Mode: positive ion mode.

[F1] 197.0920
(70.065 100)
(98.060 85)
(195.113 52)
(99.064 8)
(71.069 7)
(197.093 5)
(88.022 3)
Ion formula C9H13N2O3+; adduct and structure open. It comes off at 331 s.
Annotated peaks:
- 197.093: precursor
- 98.060: C5H8NO+ loss of C4H5NO2
- 70.065: C4H8N+

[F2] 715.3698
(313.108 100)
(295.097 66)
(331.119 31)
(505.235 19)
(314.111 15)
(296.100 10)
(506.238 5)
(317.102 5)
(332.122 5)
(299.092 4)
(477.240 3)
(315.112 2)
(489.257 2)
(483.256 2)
Unassigned. It comes off at 495 s.

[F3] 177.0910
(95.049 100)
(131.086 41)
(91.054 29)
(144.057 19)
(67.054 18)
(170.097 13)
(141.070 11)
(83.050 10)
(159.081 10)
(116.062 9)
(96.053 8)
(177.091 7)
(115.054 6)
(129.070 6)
Ion formula C11H13O2+; adduct and structure open. It comes off at 491 s.
Annotated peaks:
- 177.091: precursor
- 159.081: C11H11O+ loss of H2O
- 144.057: C10H8O+•
- 141.070: C11H9+ loss of 2 H2O
- 131.086: C10H11+ loss of CH2O2
- 129.070: C10H9+ loss of CH4O2
- 115.054: C9H7+ loss of C2H6O2
- 95.049: C6H7O+ loss of C5H6O
- 91.054: C7H7+ loss of C4H6O2
- 83.050: C5H7O+ loss of C6H6O
- 67.054: C5H7+

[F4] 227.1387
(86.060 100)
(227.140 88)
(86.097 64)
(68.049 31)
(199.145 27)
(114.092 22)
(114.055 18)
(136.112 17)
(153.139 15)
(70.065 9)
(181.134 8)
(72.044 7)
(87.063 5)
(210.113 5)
Putatively cyclo(L-Leu-L-4-Hyp) (C11H18N2O3, [M+H]+): CC(C)CC1NC(=O)C2CC(O)CN2C1=O A positional isomer or stereoisomer could give the same spectrum. Compound class: Carboxylic acids and derivatives. It comes off at 339 s.
Annotated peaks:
- 227.140: precursor
- 210.113: C11H16NO3+ loss of NH3
- 199.145: C10H19N2O2+ loss of CO
- 181.134: C10H17N2O+ loss of CH2O2
- 153.139: C9H17N2+ loss of C2H2O3
- 136.112: C9H14N+ loss of C2H5NO3
- 114.092: C6H12NO+
- 114.055: C5H8NO2+
- 86.097: C5H12N+
- 86.060: C4H8NO+
- 72.044: C3H6NO+
- 68.049: C4H6N+

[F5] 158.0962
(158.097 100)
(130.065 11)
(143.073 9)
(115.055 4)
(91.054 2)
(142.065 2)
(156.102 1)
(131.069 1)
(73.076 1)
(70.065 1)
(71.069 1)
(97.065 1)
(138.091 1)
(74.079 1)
C11H12N+; most likely C11H11N as [M+H]+. No structure assigned. It comes off at 362 s.
Structure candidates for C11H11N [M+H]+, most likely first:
- 2,6-Dimethylquinoline, Cc1ccc2nc(C)ccc2c1, p=0.07
- 3-prop-1-en-2-yl-1H-indole, C=C(C)c1c[nH]c2ccccc12, p=0.04
- other, p=0.89
Annotated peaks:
- 158.097: precursor
- 143.073: C10H9N+•
- 142.065: C10H8N+ loss of CH4
- 130.065: C9H8N+ loss of C2H4
- 115.055: C9H7+ loss of C2H5N
- 91.054: C7H7+ loss of C4H5N
- 70.065: C4H8N+ loss of C7H4

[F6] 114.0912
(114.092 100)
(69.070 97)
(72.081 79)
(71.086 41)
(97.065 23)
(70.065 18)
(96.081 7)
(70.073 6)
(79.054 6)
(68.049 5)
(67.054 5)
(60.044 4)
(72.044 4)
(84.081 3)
Ion formula C6H12NO+; adduct and structure open. It comes off at 455 s.
Annotated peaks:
- 114.092: precursor
- 97.065: C6H9O+ loss of NH3
- 96.081: C6H10N+ loss of H2O
- 79.054: C6H7+ loss of H2O + NH3
- 72.081: C4H10N+ loss of C2H2O
- 71.086: C5H11+ loss of HNCO
- 70.065: C4H8N+ loss of C2H4O
- 69.070: C5H9+ loss of CH3NO
- 68.049: C4H6N+ loss of C2H6O
- 67.054: C5H7+ loss of CH5NO
- 60.044: C2H6NO+ loss of C4H6

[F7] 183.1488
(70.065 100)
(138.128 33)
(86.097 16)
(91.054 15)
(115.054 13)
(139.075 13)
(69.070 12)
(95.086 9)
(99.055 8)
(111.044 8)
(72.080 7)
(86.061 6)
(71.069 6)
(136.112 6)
Ion formula C10H19N2O+; adduct and structure open. It comes off at 470 s.
Annotated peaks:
- 138.128: C9H16N+ loss of CH3NO
- 136.112: C9H14N+ loss of CH5NO
- 99.055: C4H7N2O+ loss of C6H12
- 95.086: C7H11+ loss of C3H8N2O
- 91.054: C7H7+ loss of C3H12N2O
- 86.097: C5H12N+ loss of C5H7NO
- 86.061: C4H8NO+ loss of C6H11N
- 72.080: C4H10N+
- 70.065: C4H8N+
- 69.070: C5H9+

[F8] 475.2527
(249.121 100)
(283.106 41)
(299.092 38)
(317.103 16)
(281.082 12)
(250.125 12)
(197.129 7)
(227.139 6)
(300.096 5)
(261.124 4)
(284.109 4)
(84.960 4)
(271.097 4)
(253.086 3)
Ion formula C22H36N4NaO6+; adduct and structure open. Likely class: Carboxylic acids and derivatives. It comes off at 376 s.
Annotated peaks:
- 283.106: C14H16N2NaO3+
- 261.124: C14H17N2O3+
- 249.121: C11H18N2NaO3+
- 227.139: C11H19N2O3+
- 197.129: C10H17N2O2+

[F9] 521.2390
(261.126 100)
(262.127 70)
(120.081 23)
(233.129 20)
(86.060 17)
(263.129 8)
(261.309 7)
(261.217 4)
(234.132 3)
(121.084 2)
Ion formula C28H33N4O6+; adduct and structure open. Likely class: Carboxylic acids and derivatives. It comes off at 466 s.
Annotated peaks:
- 261.126: C17H15N3+•
- 233.129: C13H17N2O2+
- 120.081: C8H10N+
- 86.060: C4H8NO+

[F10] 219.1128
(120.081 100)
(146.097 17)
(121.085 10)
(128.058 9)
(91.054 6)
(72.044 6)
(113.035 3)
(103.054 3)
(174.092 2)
Ion formula C12H15N2O2+; adduct and structure open. Likely class: Carboxylic acids and derivatives. It comes off at 454 s.
Structure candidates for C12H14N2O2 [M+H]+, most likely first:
- Cyclo(L-Phe-Ala), CC1NC(=O)C(Cc2ccccc2)NC1=O, p=0.46
- other, p=0.54
Annotated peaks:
- 146.097: C10H12N+ loss of C2H3NO2
- 120.081: C8H10N+ loss of C4H5NO2
- 91.054: C7H7+
- 72.044: C3H6NO+

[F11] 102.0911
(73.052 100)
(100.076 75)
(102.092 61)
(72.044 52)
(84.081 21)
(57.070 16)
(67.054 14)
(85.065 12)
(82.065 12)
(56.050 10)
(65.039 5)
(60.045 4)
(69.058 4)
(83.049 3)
Ion formula C5H12NO+; adduct and structure open. It comes off at 352 s.
Annotated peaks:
- 102.092: precursor
- 85.065: C5H9O+ loss of NH3
- 84.081: C5H10N+ loss of H2O
- 72.044: C3H6NO+ loss of C2H6
- 67.054: C5H7+ loss of H2O + NH3
- 57.070: C4H9+ loss of CH3NO
- 56.050: C3H6N+ loss of C2H6O

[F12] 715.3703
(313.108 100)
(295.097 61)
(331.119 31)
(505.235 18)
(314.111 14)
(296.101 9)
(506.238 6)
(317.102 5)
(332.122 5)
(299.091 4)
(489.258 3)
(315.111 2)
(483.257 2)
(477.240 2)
Unknown. It comes off at 493 s.

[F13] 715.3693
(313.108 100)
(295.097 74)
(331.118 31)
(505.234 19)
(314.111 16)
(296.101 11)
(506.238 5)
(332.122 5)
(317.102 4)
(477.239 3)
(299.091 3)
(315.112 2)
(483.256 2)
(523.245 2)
Unknown. It comes off at 501 s.

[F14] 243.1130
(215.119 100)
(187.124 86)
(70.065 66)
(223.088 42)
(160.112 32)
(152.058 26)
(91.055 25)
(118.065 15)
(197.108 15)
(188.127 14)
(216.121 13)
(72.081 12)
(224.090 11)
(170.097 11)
Ion formula C14H15N2O2+; adduct and structure open. Likely class: Carboxylic acids and derivatives. It comes off at 483 s.
Annotated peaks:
- 215.119: C13H15N2O+ loss of CO
- 197.108: C13H13N2+ loss of CH2O2
- 187.124: C12H15N2+ loss of C2O2
- 170.097: C12H12N+ loss of C2H3NO2
- 160.112: C11H14N+ loss of C3HNO2
- 152.058: C7H8N2O2+•
- 118.065: C8H8N+
- 91.055: C7H7+
- 72.081: C4H10N+
- 70.065: C4H8N+

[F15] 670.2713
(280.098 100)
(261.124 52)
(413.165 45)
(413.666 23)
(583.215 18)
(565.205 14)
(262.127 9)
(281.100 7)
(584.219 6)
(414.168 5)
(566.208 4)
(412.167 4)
No annotation. It comes off at 459 s.

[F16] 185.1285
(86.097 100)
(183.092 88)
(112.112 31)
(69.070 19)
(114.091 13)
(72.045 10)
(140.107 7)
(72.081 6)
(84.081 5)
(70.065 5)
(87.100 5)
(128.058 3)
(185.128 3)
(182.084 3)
C9H17N2O2+; most likely C9H16N2O2 as [M+H]+. No structure assigned. Likely class: Carboxylic acids and derivatives. It comes off at 378 s.
Structure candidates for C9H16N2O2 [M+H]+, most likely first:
- 3-[(2S)-Butan-2-yl]-6-methylpiperazine-2,5-dione, CCC(C)C1NC(=O)C(C)NC1=O, p=0.32
- 3-methyl-6-(2-methylpropyl)piperazine-2,5-dione, CC(C)CC1NC(=O)C(C)NC1=O, p=0.07
- other, p=0.61
Annotated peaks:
- 185.128: precursor
- 140.107: C8H14NO+ loss of CH3NO
- 114.091: C6H12NO+ loss of C3H5NO
- 112.112: C7H14N+ loss of C2H3NO2
- 86.097: C5H12N+ loss of C4H5NO2
- 84.081: C5H10N+
- 72.081: C4H10N+
- 72.045: C3H6NO+
- 70.065: C4H8N+
- 69.070: C5H9+

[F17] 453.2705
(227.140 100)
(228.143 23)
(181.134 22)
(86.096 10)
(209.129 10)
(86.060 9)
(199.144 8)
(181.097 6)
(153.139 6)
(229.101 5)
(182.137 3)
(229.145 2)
Ion formula C22H37N4O6+; adduct and structure open. Likely class: Carboxylic acids and derivatives. It comes off at 400 s.
Annotated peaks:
- 229.101: C18H13+
- 227.140: C11H19N2O3+
- 209.129: C11H17N2O2+
- 199.144: C10H19N2O2+
- 181.134: C10H17N2O+
- 181.097: C9H13N2O2+
- 153.139: C9H17N2+
- 86.096: C5H12N+
- 86.060: C4H8NO+

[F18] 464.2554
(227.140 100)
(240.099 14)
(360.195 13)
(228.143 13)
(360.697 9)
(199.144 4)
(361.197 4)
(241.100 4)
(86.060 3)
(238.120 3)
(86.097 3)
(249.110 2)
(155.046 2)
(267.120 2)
Not annotated. It comes off at 415 s.

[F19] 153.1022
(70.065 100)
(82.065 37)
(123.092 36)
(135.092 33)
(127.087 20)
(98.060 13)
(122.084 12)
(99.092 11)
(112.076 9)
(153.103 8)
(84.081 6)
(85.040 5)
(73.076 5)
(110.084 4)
Ion formula C8H13N2O+; adduct and structure open. It comes off at 350 s.
Annotated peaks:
- 153.103: precursor
- 135.092: C8H11N2+ loss of H2O
- 127.087: C6H11N2O+ loss of C2H2
- 123.092: C7H11N2+ loss of CH2O
- 122.084: C7H10N2+•
- 112.076: C6H10NO+ loss of C2H3N
- 99.092: C5H11N2+ loss of C3H2O
- 98.060: C5H8NO+ loss of C3H5N
- 85.040: C3H5N2O+ loss of C5H8
- 84.081: C5H10N+ loss of C3H3NO
- 82.065: C5H8N+ loss of C3H5NO
- 73.076: C3H9N2+ loss of C5H4O
- 70.065: C4H8N+ loss of C4H5NO

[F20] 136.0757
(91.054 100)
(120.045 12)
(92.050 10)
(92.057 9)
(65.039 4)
Ion formula C8H10NO+; adduct and structure open. It comes off at 487 s.
Annotated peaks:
- 120.045: C7H6NO+ loss of CH4
- 92.050: C6H6N+ loss of C2H4O
- 91.054: C7H7+ loss of CH3NO

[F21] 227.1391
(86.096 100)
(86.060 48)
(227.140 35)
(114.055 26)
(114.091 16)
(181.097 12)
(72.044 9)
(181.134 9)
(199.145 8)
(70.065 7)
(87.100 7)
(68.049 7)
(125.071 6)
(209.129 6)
C11H19N2O3+; most likely C11H18N2O3 as [M+H]+. No structure assigned. Likely class: Carboxylic acids and derivatives. It comes off at 488 s.
Structure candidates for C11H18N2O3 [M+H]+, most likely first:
- CC(C)CC1NC(=O)C2C(O)CCN2C1=O, p=0.07
- cyclo(L-Leu-L-4-Hyp), CC(C)CC1NC(=O)C2CC(O)CN2C1=O, p=0.06
- CC(C)CC1N=C(O)C2CCC(O)N2C1=O, p=0.04
- other, p=0.83
Annotated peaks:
- 227.140: precursor
- 209.129: C11H17N2O2+ loss of H2O
- 199.145: C10H19N2O2+ loss of CO
- 181.134: C10H17N2O+ loss of CH2O2
- 181.097: C9H13N2O2+ loss of C2H6O
- 125.071: C6H9N2O+
- 114.091: C6H12NO+
- 114.055: C5H8NO2+
- 86.096: C5H12N+
- 86.060: C4H8NO+
- 72.044: C3H6NO+
- 70.065: C4H8N+
- 68.049: C4H6N+

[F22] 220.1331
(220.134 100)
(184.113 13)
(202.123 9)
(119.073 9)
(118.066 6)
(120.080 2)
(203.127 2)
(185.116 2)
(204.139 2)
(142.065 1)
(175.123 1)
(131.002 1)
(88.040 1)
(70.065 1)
C13H18NO2+; most likely C13H17NO2 as [M+H]+. No structure assigned. It comes off at 376 s.
Annotated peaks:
- 220.134: precursor
- 202.123: C13H16NO+ loss of H2O
- 184.113: C13H14N+ loss of 2 H2O
- 142.065: C10H8N+ loss of C3H10O2
- 119.073: C8H9N+•
- 118.066: C8H8N+
- 88.040: C3H6NO2+
- 70.065: C4H8N+

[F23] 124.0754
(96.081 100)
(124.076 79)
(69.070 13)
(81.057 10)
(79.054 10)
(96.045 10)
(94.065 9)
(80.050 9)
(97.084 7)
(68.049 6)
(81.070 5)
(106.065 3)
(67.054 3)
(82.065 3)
C7H10NO+; most likely C7H9NO as [M+H]+. No structure assigned. It comes off at 388 s.
Annotated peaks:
- 124.076: precursor
- 96.081: C6H10N+ loss of CO
- 96.045: C5H6NO+ loss of C2H4
- 94.065: C6H8N+ loss of CH2O
- 81.070: C6H9+ loss of HNCO
- 80.050: C5H6N+ loss of C2H4O
- 79.054: C6H7+ loss of CH3NO
- 69.070: C5H9+ loss of C2HNO
- 68.049: C4H6N+ loss of C3H4O

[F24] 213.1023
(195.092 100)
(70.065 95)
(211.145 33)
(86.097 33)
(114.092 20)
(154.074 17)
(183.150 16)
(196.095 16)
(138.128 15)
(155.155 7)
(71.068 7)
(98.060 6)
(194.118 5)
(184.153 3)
C13H13N2O+; most likely C13H12N2O as [M+H]+. No structure assigned. It comes off at 481 s.
Structure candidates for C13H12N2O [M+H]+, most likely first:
- Cordysinin C, CC(O)c1nccc2c1[nH]c1ccccc12, p=0.23
- 2-(9H-beta-Carbolin-1-yl)ethanol, OCCc1nccc2c1[nH]c1ccccc12, p=0.17
- 2-(1H-perimidin-2-yl)ethanol, OCCC1=Nc2cccc3cccc(c23)N1, p=0.06
- 1-(1H-perimidin-2-yl)ethanol, CC(O)C1=Nc2cccc3cccc(c23)N1, p=0.05
- other, p=0.49
Annotated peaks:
- 195.092: C13H11N2+ loss of H2O
- 98.060: C5H8NO+
- 70.065: C4H8N+

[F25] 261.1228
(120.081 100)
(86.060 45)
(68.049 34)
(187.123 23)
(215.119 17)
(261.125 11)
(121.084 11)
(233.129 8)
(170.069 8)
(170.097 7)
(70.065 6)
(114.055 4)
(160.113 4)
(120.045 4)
Ion formula C14H17N2O3+; adduct and structure open. Likely class: Carboxylic acids and derivatives. It comes off at 418 s.
Annotated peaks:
- 261.125: precursor
- 233.129: C13H17N2O2+ loss of CO
- 215.119: C13H15N2O+ loss of CH2O2
- 187.123: C12H15N2+ loss of C2H2O3
- 170.097: C12H12N+ loss of C2H5NO3
- 160.113: C11H14N+
- 120.081: C8H10N+
- 114.055: C5H8NO2+
- 86.060: C4H8NO+
- 70.065: C4H8N+
- 68.049: C4H6N+

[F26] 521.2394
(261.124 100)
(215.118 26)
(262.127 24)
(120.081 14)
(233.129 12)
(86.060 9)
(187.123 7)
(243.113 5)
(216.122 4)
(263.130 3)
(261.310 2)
Ion formula C28H33N4O6+; adduct and structure open. Likely class: Carboxylic acids and derivatives. It comes off at 427 s.
Annotated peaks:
- 261.124: C14H17N2O3+
- 243.113: C14H15N2O2+
- 233.129: C13H17N2O2+
- 215.118: C13H15N2O+
- 187.123: C12H15N2+
- 120.081: C8H10N+
- 86.060: C4H8NO+

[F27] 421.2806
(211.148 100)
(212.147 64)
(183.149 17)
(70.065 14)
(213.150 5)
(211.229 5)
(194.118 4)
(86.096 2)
Ion formula C22H37N4O4+; adduct and structure open. Likely class: Carboxylic acids and derivatives. It comes off at 498 s.
Structure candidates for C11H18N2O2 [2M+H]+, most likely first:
- Cyclo(proline-leucine), CC(C)CC1NC(=O)C2CCCN2C1=O, p=0.30
- other, p=0.70
Annotated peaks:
- 211.148: C16H19+
- 183.149: C10H19N2O+
- 70.065: C4H8N+

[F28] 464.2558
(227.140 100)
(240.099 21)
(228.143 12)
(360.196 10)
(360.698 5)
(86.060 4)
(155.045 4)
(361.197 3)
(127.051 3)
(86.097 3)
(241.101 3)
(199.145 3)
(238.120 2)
No annotation. It comes off at 413 s.

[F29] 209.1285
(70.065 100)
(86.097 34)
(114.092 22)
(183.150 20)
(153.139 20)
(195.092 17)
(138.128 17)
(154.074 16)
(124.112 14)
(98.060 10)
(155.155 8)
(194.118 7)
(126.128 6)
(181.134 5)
Ion formula C11H17N2O2+; adduct and structure open. Likely class: Carboxylic acids and derivatives. It comes off at 484 s.
Annotated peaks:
- 181.134: C10H17N2O+ loss of CO
- 154.074: C7H10N2O2+•
- 153.139: C9H17N2+ loss of C2O2
- 138.128: C9H16N+ loss of C2HNO2
- 126.128: C8H16N+ loss of C3HNO2
- 124.112: C8H14N+ loss of C3H3NO2
- 114.092: C6H12NO+ loss of C5H5NO
- 98.060: C5H8NO+
- 86.097: C5H12N+
- 70.065: C4H8N+

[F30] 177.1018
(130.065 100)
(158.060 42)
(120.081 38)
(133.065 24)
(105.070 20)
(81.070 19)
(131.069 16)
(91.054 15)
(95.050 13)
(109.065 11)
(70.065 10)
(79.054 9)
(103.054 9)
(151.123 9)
Ion formula C10H13N2O+; adduct and structure open. It comes off at 390 s.
Structure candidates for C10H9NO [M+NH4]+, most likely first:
- Indole-3-acetaldehyde, O=CCc1c[nH]c2ccccc12, p=0.14
- other, p=0.86
Annotated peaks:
- 133.065: C9H9O+ loss of CH4N2
- 130.065: C9H8N+ loss of CH5NO
- 120.081: C8H10N+ loss of C2H3NO
- 109.065: C7H9O+ loss of C3H4N2
- 105.070: C8H9+ loss of C2H4N2O
- 103.054: C8H7+ loss of C2H6N2O
- 95.050: C6H7O+ loss of C4H6N2
- 91.054: C7H7+ loss of C3H6N2O
- 81.070: C6H9+ loss of C4H4N2O
- 79.054: C6H7+ loss of C4H6N2O
- 70.065: C4H8N+

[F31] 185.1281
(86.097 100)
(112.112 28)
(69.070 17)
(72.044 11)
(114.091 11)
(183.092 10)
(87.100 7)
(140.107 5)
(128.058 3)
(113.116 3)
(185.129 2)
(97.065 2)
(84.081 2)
C9H17N2O2+; most likely C9H16N2O2 as [M+H]+. No structure assigned. Likely class: Carboxylic acids and derivatives. It comes off at 404 s.
Structure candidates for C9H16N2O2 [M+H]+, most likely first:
- 3-[(2S)-Butan-2-yl]-6-methylpiperazine-2,5-dione, CCC(C)C1NC(=O)C(C)NC1=O, p=0.32
- 3-methyl-6-(2-methylpropyl)piperazine-2,5-dione, CC(C)CC1NC(=O)C(C)NC1=O, p=0.07
- other, p=0.61
Annotated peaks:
- 185.129: precursor
- 140.107: C8H14NO+ loss of CH3NO
- 114.091: C6H12NO+ loss of C3H5NO
- 112.112: C7H14N+ loss of C2H3NO2
- 86.097: C5H12N+ loss of C4H5NO2
- 72.044: C3H6NO+
- 69.070: C5H9+

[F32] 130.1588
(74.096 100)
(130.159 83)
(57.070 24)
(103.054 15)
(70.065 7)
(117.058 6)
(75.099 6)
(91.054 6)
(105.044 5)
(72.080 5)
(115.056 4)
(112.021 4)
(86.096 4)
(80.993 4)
Ion formula C8H20N+; adduct and structure open. Likely class: Organonitrogen compounds. It comes off at 385 s.
Annotated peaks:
- 130.159: precursor
- 74.096: C4H12N+ loss of C4H8
- 72.080: C4H10N+ loss of C4H10
- 57.070: C4H9+ loss of C4H11N

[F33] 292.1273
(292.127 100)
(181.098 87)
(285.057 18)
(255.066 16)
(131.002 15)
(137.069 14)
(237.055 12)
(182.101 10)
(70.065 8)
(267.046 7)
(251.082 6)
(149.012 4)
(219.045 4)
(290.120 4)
Not annotated. It comes off at 444 s.

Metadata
Instrument: maXis
Preparation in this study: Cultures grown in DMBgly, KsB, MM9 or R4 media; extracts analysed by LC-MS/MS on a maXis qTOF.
Run type: medium control
Medium: KsB
Data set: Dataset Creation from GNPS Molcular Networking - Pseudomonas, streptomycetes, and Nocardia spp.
